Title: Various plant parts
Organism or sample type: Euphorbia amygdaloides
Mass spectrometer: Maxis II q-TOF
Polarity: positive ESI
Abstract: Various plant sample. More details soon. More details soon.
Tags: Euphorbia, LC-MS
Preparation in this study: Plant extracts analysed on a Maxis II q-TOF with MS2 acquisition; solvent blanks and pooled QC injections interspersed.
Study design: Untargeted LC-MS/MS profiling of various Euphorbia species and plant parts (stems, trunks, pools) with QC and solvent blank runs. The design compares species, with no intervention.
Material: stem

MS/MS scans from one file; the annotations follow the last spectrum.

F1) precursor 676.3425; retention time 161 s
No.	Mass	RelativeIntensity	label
1	417.228	100
2	297.186	32	C20H25O2+
3	418.231	26
4	279.175	24	C20H23O+
5	459.238	19
6	357.207	19	C22H29O4+
7	399.218	19
8	339.198	12
9	239.145	9	C17H19O+
10	237.163	8	C18H21+
11	209.124	7
12	161.096	7	C11H13O+
13	189.130	7
14	298.193	7
15	460.240	6
16	251.182	5
17	315.194	5	C20H27O3+
18	400.225	4
19	358.210	4
20	149.097	4	C10H13O+
21	221.124	4
22	269.191	4
23	221.134	4
24	131.086	4
25	255.177	4
26	419.229	3
27	133.100	3
28	359.187	3
F2) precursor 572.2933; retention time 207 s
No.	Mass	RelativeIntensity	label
1	433.222	100	C24H33O7+ loss of C7H9NO2
2	313.181	29	C20H25O3+
3	434.226	27
4	229.161	20	C16H21O+
5	187.113	19	C13H15O+
6	285.186	18	C19H25O2+
7	373.200	16	C22H29O5+ loss of C9H13NO4
8	295.170	15	C20H23O2+
9	267.175	14	C19H23O+
10	495.236	10	C29H35O7+ loss of C2H7NO2
11	331.189	7	C20H27O4+
12	149.098	6	C10H13O+
13	277.156	6	C20H21O+
14	355.191	5	C22H27O4+
15	227.146	5
16	109.101	5	C8H13+
17	165.093	5
18	257.193	5
19	105.034	5	C7H5O+
20	229.123	5	C15H17O2+
21	189.132	5
22	201.128	5	C14H17O+
23	121.102	4	C9H13+
24	215.145	4
25	435.227	4
26	177.092	4	C11H13O2+
27	213.129	4	C15H17O+
28	257.154	4	C17H21O2+
F3) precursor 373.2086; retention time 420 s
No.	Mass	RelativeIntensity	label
1	313.182	100
2	295.171	58
3	314.186	21
4	189.094	16
5	267.175	12	C19H23O+ loss of C3H4F2N2
6	296.178	12	C20H23FN+ loss of C2H4FNO
7	277.161	10	C20H21O+ loss of C2H6F2N2
8	161.097	9	C11H13O+
9	337.182	8
10	283.174	7
11	159.084	7
12	285.187	7
13	211.116	6
14	253.123	5
15	313.225	5
16	199.112	5	C14H15O+ loss of C8H12F2N2
17	187.115	5
18	227.143	4	C16H19O+ loss of C6H8F2N2
19	355.197	4	C22H25F2N2+ loss of H2O
20	271.131	4
21	171.079	4
22	225.130	4
23	315.186	4
24	121.102	3
F4) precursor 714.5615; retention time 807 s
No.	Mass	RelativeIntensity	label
1	534.485	100	C34H64NO3+ loss of C6H12O6
2	696.535	92	C40H74NO8+ loss of H2O
3	262.251	63	C18H32N+
4	516.471	47	C34H62NO2+ loss of C6H14O7
5	535.491	38	C38H63O+ loss of C2H13NO8
6	697.541	35
7	295.169	21	C20H23O2+
8	517.477	19
9	383.220	11	C24H31O4+
10	177.128	11	C12H17O+
11	505.255	10
12	518.491	10	C34H64NO2+ loss of C6H12O7
13	263.255	9
14	504.475	8	C33H62NO2+
15	365.213	6
16	272.254	6
17	313.177	6	C20H25O3+
18	698.539	5
19	233.232	4
20	245.227	4	C18H29+
21	280.261	4
22	552.496	3
23	516.544	3
24	536.511	3
25	107.049	3

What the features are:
F1 (676.3425): Ion C35H50NO12+, likely [M+NH4]+ of C35H46O12; structure open.
F2 (572.2933): Ion C31H42NO9+, likely [M+NH4]+ of C31H38O9; structure open.
F3 (373.2086): C22H27F2N2O+ fits the precursor and fragments; [M+H]+ of C22H26F2N2O. Structure not assigned.
F4 (714.5615): Ion C40H76NO9+, likely [M+H]+ of C40H75NO9; structure open.
